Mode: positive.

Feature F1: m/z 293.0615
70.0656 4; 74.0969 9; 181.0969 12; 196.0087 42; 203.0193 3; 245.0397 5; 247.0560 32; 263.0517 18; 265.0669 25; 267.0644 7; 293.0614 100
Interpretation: Formula only (level 4): ion C9H13N2O9+; adduct uncertain. Elutes at 41 s.
Assigned peaks: 293.0614 = C9H13N2O9+ (precursor); 265.0669 = C8H13N2O8+ (CO lost); 263.0517 = C8H11N2O8+ (CH2O lost); 247.0560 = C8H11N2O7+ (CH2O2 lost); 203.0193 = C7H7O7+ (C2H6N2O2 lost); 196.0087 = C4H6NO8+ (C5H7NO lost); 70.0656 = C4H8N+

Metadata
Sample origin: Bacillus subtilis
Treatment: asulam
Data set: ChemProp2-Xenobiotic Metabolism
Repository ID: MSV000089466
